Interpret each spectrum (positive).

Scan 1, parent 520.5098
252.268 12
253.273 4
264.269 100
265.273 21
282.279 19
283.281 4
Fragments are those of a ceramide. Mass fits Cer 18:1;O2/16:0, C34H67NO3, as [M+H-H2O]+. Eluted at 11.4 min.
Annotated peaks: 252.268 = C17H34N+ | 264.269 = C18H34N+ | 282.279 = C18H36NO+

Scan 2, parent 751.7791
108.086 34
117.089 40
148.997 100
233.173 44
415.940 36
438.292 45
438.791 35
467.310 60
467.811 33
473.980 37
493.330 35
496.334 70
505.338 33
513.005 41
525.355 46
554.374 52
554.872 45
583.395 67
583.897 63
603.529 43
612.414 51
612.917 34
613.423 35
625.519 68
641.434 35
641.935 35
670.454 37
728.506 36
Not annotated. Eluted at 11.0 min.

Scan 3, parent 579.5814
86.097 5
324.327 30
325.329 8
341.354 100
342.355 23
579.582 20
C37H75N2O2+; most likely C37H74N2O2 as [M+H]+. No structure assigned. Likely class: Fatty Acyls. (p = 0.97). Eluted at 11.9 min.
Possible structures for C37H74N2O2 [M+H]+ (probability): CCCCCCCCCCCCCCCC(=O)NCCCCCNC(=O)CCCCCCCCCCCCCCC (in silico) (0.19) | other (0.81)
Annotated peaks: 86.097 = C5H12N+ | 324.327 = C21H42NO+ | 341.354 = C21H45N2O+ | 579.582 = C37H75N2O2+ (precursor)

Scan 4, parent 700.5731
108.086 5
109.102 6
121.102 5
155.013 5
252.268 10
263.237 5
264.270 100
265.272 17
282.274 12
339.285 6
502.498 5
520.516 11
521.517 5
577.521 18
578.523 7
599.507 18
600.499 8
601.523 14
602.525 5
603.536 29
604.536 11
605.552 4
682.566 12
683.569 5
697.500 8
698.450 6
Head-group and chain ions give hexosylceramide: HexCer 18:1;O2/16:0, C40H77NO8, [M+H]+. Eluted at 10.5 min.
Annotated peaks: 109.102 = C8H13+ | 121.102 = C9H13+ | 252.268 = C17H34N+ | 263.237 = C18H31O+ | 264.270 = C18H34N+ | 502.498 = C34H64NO+ | 577.521 = C37H69O4+ | 600.499 = C38H66NO4+ | 603.536 = C39H71O4+ loss of CH7NO4 | 605.552 = C39H73O4+ loss of CH5NO4

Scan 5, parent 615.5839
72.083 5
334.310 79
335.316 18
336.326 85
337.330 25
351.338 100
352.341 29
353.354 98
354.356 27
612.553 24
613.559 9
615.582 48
C40H75N2O2+; most likely C40H74N2O2 as [M+H]+. No structure assigned. Likely class: Fatty Acyls. (p = 0.96). Eluted at 11.3 min.
Possible structures for C40H74N2O2 [M+H]+ (probability): CCCCCC=CCC=CCCCCCCCC(=O)NCCCCNC(=O)CCCCCCCC=CCCCCCCCC (in silico) (0.18) | CCCCCC=CCC=CCCCCCCCC(=O)NCC(C)CNC(=O)CCCCCCCC=CCCCCCCCC (in silico) (0.05) | other (0.77)
Annotated peaks: 336.326 = C22H42NO+ | 351.338 = C22H43N2O+ | 353.354 = C22H45N2O+ | 615.582 = C40H75N2O2+ (precursor)

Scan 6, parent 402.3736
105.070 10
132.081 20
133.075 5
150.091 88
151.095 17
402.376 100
No annotation. Eluted at 10.5 min.

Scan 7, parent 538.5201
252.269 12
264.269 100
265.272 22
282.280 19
Level 3: Cer 18:1;O2/16:0 | C34H67NO3 | [M+H]+. Eluted at 11.3 min.
Annotated peaks: 252.269 = C17H34N+ | 264.269 = C18H34N+ | 282.280 = C18H36NO+

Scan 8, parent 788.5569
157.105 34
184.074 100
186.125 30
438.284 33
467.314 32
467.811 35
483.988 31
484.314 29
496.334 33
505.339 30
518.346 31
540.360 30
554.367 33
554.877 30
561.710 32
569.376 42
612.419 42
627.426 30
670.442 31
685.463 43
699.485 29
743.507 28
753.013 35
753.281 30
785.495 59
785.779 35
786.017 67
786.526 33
Level 3: PC O-38:8 | C46H78NO7P | [M+H]+. Eluted at 11.7 min.
Annotated peaks: 184.074 = C5H15NO4P+ | 467.314 = C23H48O7P+ | 540.360 = C33H51NO3P+ | 569.376 = C35H54O4P+ | 612.419 = C37H59NO4P+

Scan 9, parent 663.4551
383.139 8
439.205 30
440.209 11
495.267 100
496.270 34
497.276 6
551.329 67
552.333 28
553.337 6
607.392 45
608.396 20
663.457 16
C42H63O4P, seen as [M+H]+. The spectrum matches Tris(2,4-di-tert-butylphenyl)phosphate, CC(C)(C)c1ccc(OP(=O)(Oc2ccc(C(C)(C)C)cc2C(C)(C)C)Oc2ccc(C(C)(C)C)cc2C(C)(C)C)c(C(C)(C)C)c1 (MSI level 2). (Organic acids and derivatives / Organic phosphoric acids and derivatives). Eluted at 11.8 min.
Annotated peaks: 439.205 = C26H32O4P+ | 495.267 = C30H40O4P+ | 551.329 = C34H48O4P+ | 607.392 = C38H56O4P+ loss of C4H8 | 663.457 = C42H64O4P+ (precursor)

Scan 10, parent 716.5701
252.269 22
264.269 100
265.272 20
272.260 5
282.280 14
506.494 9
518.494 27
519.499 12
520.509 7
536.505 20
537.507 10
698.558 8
C40H78NO9+; most likely C40H77NO9 as [M+H]+. No structure assigned. Likely class: Sphingolipids. (p = 1.00). Eluted at 10.2 min.
Annotated peaks: 252.269 = C17H34N+ | 264.269 = C18H34N+ | 272.260 = C16H34NO2+ | 282.280 = C18H36NO+ | 506.494 = C33H64NO2+ | 518.494 = C34H64NO2+ | 520.509 = C34H66NO2+ | 536.505 = C34H66NO3+ | 698.558 = C40H76NO8+ loss of H2O

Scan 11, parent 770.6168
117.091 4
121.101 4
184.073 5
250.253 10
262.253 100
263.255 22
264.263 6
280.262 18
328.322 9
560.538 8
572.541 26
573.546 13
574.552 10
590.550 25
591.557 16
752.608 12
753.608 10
Lipid HexCer 38:2;O3 (C44H83NO9, [M+H]+); chains and positions are not fixed. (p = 0.98). Eluted at 11.0 min.
Annotated peaks: 117.091 = C6H13O2+ | 121.101 = C9H13+ | 250.253 = C17H32N+ | 262.253 = C18H32N+ | 328.322 = C20H42NO2+ | 572.541 = C38H70NO2+ | 590.550 = C38H72NO3+

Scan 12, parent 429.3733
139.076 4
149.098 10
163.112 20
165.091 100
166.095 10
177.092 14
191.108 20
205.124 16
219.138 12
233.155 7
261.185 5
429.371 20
The ion is C29H49O2+. Likely class: Prenol lipids. (p = 0.98). Eluted at 10.5 min.
Possible structures for C29H48O2 [M+H]+ (probability): Cc1c(C)c2c(c(C)c1O)CCC(C)(C=CCC(C)CCCC(C)CCCC(C)C)O2 (0.26) | other (0.74)
Annotated peaks: 139.076 = C8H11O2+ | 163.112 = C11H15O+ | 165.091 = C10H13O2+ | 177.092 = C11H13O2+ | 191.108 = C12H15O2+ | 205.124 = C13H17O2+ | 219.138 = C14H19O2+ | 233.155 = C15H21O2+ | 261.185 = C17H25O2+ | 429.371 = C29H49O2+ (precursor)

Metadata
Source given for the study: food metagenome
MS platform: maXis
Preparation in this study: Ethanol extraction of food samples; C18 reversed-phase UHPLC, Bruker maXis Impact QTOF, positive-mode data-dependent LC-MS/MS.
Study design: Grain, plant, animal-feed and complex food samples from the Global FoodOmics project were profiled by untargeted LC-MS/MS. The design is a survey of many different foods with no intervention.
Extract: ethanol
Method: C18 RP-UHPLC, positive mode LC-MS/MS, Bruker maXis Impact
Food description: 42badult
Material: Grain_mixtures_zoo_foods_corn_base
Study: GFOP - Food - Plate22 grain complex
Tags: Global FoodOmics, GFOP, grain, complex, metabolome, microbiome
